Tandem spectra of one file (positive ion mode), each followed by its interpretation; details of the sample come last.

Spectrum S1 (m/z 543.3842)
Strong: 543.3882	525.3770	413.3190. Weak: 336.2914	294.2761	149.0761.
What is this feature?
C29H55N2O5S+; most likely C29H54N2O5S as [M+H]+. No structure assigned. Class: Fatty Acyls. RT = 3.3 min.
Structure candidates for C29H54N2O5S [M+H]+, most likely first: CCCCCCCCC=CCCCCCCCC(=O)SCCNC(=O)CCNC(=O)C(O)C(C)(C)CO (in silico), p=0.17; other, p=0.83
Peak formulas, by exact mass: 336.2914 C21H38NO2+; 413.3190 C23H45N2O2S+; 543.3882 C29H55N2O5S+ (precursor)

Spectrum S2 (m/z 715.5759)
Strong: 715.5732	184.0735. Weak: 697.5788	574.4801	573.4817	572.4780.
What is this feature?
sphingomyelin; SM 35:2;O2; C40H79N2O6P; [M+H]+. Sum composition; the individual chains are not resolved. RT = 5.7 min.
Peak formulas, by exact mass: 184.0735 C5H15NO4P+; 572.4780 C33H67NO4P+; 715.5732 C40H80N2O6P+ (precursor)

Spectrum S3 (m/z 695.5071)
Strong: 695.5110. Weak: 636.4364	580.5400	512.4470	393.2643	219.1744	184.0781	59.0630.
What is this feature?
Lipid SM 32:2;O2 (C37H73N2O6P, [M+Na]+); chains and positions are not fixed. RT = 4.5 min.
Peak formulas, by exact mass: 219.1744 C15H23O+; 512.4470 C34H58NO2+; 636.4364 C34H64NNaO6P+ loss of C3H9N; 695.5110 C37H73N2NaO6P+ (precursor)

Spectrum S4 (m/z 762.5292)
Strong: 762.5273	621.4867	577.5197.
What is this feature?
Ion formula C40H77NO10P+; adduct and structure open. Class: Glycerophospholipids. RT = 5.9 min.
Peak formulas, by exact mass: 577.5197 C37H69O4+; 621.4867 C34H70O7P+; 762.5273 C40H77NO10P+ (precursor)

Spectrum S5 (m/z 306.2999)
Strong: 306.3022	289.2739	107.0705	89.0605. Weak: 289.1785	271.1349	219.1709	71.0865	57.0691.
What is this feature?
C17H40NO3+; most likely C17H36O3 as [M+NH4]+. No structure assigned. Class: Organooxygen compounds. RT = 2.4 min.
Structure candidates for C17H36O3 [M+NH4]+, most likely first: 2-(2-tridecoxyethoxy)ethanol, CCCCCCCCCCCCCOCCOCCO, p=0.44; 2-[2-(11-methyldodecoxy)ethoxy]ethanol, CC(C)CCCCCCCCCCOCCOCCO, p=0.03; other, p=0.53
Peak formulas, by exact mass: 57.0691 C4H9+; 71.0865 C5H11+; 107.0705 C4H11O3+; 289.2739 C17H37O3+ loss of NH3; 306.3022 C17H40NO3+ (precursor)

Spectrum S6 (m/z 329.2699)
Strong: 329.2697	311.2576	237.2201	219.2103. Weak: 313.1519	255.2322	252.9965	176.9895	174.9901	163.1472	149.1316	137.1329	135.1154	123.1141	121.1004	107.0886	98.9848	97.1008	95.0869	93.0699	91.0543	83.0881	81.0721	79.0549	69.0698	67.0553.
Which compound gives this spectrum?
C19H37O4+; most likely C19H36O4 as [M+H]+. No structure assigned. Class: Glycerolipids. RT = 2.0 min.
Peak formulas, by exact mass: 69.0698 C5H9+; 79.0549 C6H7+; 91.0543 C7H7+; 93.0699 C7H9+; 97.1008 C7H13+; 121.1004 C9H13+; 137.1329 C10H17+; 149.1316 C11H17+; 163.1472 C12H19+; 219.2103 C16H27+; 237.2201 C16H29O+ loss of C3H8O3; 255.2322 C16H31O2+ loss of C3H6O2; 311.2576 C19H35O3+ loss of H2O; 329.2697 C19H37O4+ (precursor)

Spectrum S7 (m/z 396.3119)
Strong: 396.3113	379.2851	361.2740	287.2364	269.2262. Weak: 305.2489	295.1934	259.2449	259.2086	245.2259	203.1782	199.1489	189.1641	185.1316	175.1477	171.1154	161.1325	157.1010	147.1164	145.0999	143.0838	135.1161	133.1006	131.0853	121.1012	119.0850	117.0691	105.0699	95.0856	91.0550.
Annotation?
Ion formula C23H42NO4+; adduct and structure open. Class: Glycerolipids. RT = 2.2 min.
Peak formulas, by exact mass: 91.0550 C7H7+; 95.0856 C7H11+; 105.0699 C8H9+; 117.0691 C9H9+; 119.0850 C9H11+; 121.1012 C9H13+; 131.0853 C10H11+; 133.1006 C10H13+; 135.1161 C10H15+; 147.1164 C11H15+; 157.1010 C12H13+; 161.1325 C12H17+; 175.1477 C13H19+; 185.1316 C14H17+; 189.1641 C14H21+; 199.1489 C15H19+; 203.1782 C15H23+; 245.2259 C18H29+; 269.2262 C20H29+; 287.2364 C20H31O+; 305.2489 C20H33O2+ loss of C3H9NO2; 361.2740 C23H37O3+ loss of H2O + NH3; 379.2851 C23H39O4+ loss of NH3; 396.3113 C23H42NO4+ (precursor)

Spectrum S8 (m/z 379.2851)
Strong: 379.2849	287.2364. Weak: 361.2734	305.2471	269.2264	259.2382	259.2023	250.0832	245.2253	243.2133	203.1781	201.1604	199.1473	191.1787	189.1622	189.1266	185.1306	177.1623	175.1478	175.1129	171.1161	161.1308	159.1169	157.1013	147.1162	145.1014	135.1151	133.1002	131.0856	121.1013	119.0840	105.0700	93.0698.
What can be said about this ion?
Ion formula C23H39O4+; adduct and structure open. Class: Glycerolipids. RT = 2.2 min.
Peak formulas, by exact mass: 93.0698 C7H9+; 105.0700 C8H9+; 121.1013 C9H13+; 131.0856 C10H11+; 133.1002 C10H13+; 145.1014 C11H13+; 147.1162 C11H15+; 157.1013 C12H13+; 159.1169 C12H15+; 171.1161 C13H15+; 175.1478 C13H19+; 189.1266 C13H17O+; 191.1787 C14H23+; 199.1473 C15H19+; 245.2253 C18H29+; 269.2264 C20H29+; 287.2364 C20H31O+ loss of C3H8O3; 305.2471 C20H33O2+ loss of C3H6O2; 361.2734 C23H37O3+ loss of H2O; 379.2849 C23H39O4+ (precursor)

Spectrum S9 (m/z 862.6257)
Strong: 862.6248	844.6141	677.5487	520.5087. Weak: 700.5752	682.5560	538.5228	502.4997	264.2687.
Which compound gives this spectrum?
[M+H]+ of C46H87NO13. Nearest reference: Hex2Cer 18:1;O2/16:0; the fit is partial. Belongs to dihexosylceramide. RT = 5.9 min.
Peak formulas, by exact mass: 264.2687 C18H34N+; 502.4997 C34H64NO+; 520.5087 C34H66NO2+; 700.5752 C40H78NO8+; 862.6248 C46H88NO13+ (precursor)

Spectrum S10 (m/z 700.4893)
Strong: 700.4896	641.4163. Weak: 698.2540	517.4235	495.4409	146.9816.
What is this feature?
[M+Na]+ of PC 28:0, C36H72NO8P; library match, given at the level the spectrum supports. Class: phosphatidylcholine. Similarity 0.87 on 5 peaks. RT = 5.1 min.
Peak formulas, by exact mass: 146.9816 C2H5NaO4P+; 641.4163 C33H63NaO8P+ loss of C3H9N; 700.4896 C36H72NNaO8P+ (precursor)

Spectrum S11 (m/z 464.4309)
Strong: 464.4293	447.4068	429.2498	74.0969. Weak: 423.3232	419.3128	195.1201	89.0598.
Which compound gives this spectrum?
Ion formula C26H58NO5+; adduct and structure open. Class: Organooxygen compounds. RT = 4.6 min.
Peak formulas, by exact mass: 447.4068 C26H55O5+ loss of NH3; 464.4293 C26H58NO5+ (precursor)

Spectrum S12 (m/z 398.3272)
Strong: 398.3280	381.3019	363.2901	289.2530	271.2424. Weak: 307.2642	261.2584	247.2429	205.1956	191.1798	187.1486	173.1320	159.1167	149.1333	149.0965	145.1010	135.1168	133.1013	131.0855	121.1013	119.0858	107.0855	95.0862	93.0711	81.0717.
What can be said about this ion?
Ion formula C23H44NO4+; adduct and structure open. Class: Glycerolipids. RT = 2.7 min.
Peak formulas, by exact mass: 95.0862 C7H11+; 107.0855 C8H11+; 119.0858 C9H11+; 121.1013 C9H13+; 131.0855 C10H11+; 133.1013 C10H13+; 135.1168 C10H15+; 145.1010 C11H13+; 149.0965 C10H13O+; 149.1333 C11H17+; 159.1167 C12H15+; 173.1320 C13H17+; 187.1486 C14H19+; 191.1798 C14H23+; 205.1956 C15H25+; 247.2429 C18H31+; 261.2584 C19H33+; 271.2424 C20H31+; 289.2530 C20H33O+; 307.2642 C20H35O2+ loss of C3H9NO2; 363.2901 C23H39O3+ loss of H2O + NH3; 381.3019 C23H41O4+ loss of NH3; 398.3280 C23H44NO4+ (precursor)

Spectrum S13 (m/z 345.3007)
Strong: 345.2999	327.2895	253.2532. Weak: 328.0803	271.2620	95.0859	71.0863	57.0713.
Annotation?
Ion formula C20H41O4+; adduct and structure open. Class: Glycerolipids. RT = 3.1 min.
Peak formulas, by exact mass: 71.0863 C5H11+; 95.0859 C7H11+; 253.2532 C17H33O+ loss of C3H8O3; 271.2620 C17H35O2+ loss of C3H6O2; 327.2895 C20H39O3+ loss of H2O; 345.2999 C20H41O4+ (precursor)

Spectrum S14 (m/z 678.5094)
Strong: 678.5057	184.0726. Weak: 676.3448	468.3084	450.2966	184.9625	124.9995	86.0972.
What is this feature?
Fragments are those of a phosphatidylcholine. Mass fits PC 28:0, C36H72NO8P, as [M+H]+. RT = 5.2 min.
Peak formulas, by exact mass: 86.0972 C5H12N+; 124.9995 C2H6O4P+; 184.0726 C5H15NO4P+; 450.2966 C22H45NO6P+; 468.3084 C22H47NO7P+; 678.5057 C36H73NO8P+ (precursor)

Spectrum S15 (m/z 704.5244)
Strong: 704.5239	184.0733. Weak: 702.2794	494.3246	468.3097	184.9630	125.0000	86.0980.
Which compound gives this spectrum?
Level 3: PC 30:1 | C38H74NO8P | [M+H]+. RT = 5.3 min.
Peak formulas, by exact mass: 125.0000 C2H6O4P+; 184.0733 C5H15NO4P+; 468.3097 C22H47NO7P+; 494.3246 C24H49NO7P+; 704.5239 C38H75NO8P+ (precursor)

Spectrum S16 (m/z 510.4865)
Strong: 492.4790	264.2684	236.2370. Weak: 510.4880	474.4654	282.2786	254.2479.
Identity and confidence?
Lipid: Cer 32:1;O2 (C32H63NO3, [M+H]+). Sum composition; the individual chains are not resolved. RT = 6.2 min.
Peak formulas, by exact mass: 236.2370 C16H30N+; 254.2479 C16H32NO+; 264.2684 C18H34N+; 282.2786 C18H36NO+; 474.4654 C32H60NO+ loss of 2 H2O; 492.4790 C32H62NO2+ loss of H2O; 510.4880 C32H64NO3+ (precursor)

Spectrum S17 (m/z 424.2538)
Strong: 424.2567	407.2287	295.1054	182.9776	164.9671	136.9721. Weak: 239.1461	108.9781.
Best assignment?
C20H42NO4S2+; most likely C20H38O4S2 as [M+NH4]+. No structure assigned. RT = 4.0 min.
Structure candidates for C20H38O4S2 [M+NH4]+, most likely first: CCCCC(CC)COC(=O)CSSCC(=O)OCC(CC)CCCC, p=0.29; CC(C)CCCCCOC(=O)CSSCC(=O)OCCCCCC(C)C, p=0.14; octyl 2-[(2-octoxy-2-oxoethyl)disulfanyl]acetate, CCCCCCCCOC(=O)CSSCC(=O)OCCCCCCCC, p=0.07; CCCCC(C)CCOC(=O)CSSCC(=O)OCCC(C)CCCC, p=0.04; CC(C)CCC(C)COC(=O)CSSCC(=O)OCC(C)CCC(C)C, p=0.03; other, p=0.43
Peak formulas, by exact mass: 108.9781 C2H5OS2+; 136.9721 C3H5O2S2+; 164.9671 C4H5O3S2+; 182.9776 C4H7O4S2+; 407.2287 C20H39O4S2+ loss of NH3; 424.2567 C20H42NO4S2+ (precursor)

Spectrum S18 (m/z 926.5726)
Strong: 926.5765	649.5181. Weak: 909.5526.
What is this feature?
C49H85NO13P+; most likely C49H81O13P as [M+NH4]+. No structure assigned. Class: Glycerophospholipids. RT = 5.4 min.
Peak formulas, by exact mass: 909.5526 C49H82O13P+ loss of NH3; 926.5765 C49H85NO13P+ (precursor)

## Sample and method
Source: Homo sapiens
Material: HuH-7_Lok liver cell line cells
Medium: delipidated serum DMEM
Strain: HuH-7_Lok
Treatment: BSA-oleate
Genotype: PNPLA3 wild type overexpression
Dose: 200 µM oleate for 24 h
Title: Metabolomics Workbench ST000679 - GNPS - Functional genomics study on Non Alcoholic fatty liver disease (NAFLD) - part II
Keywords: Metabolomics Workbench, ST000679, MS analysis
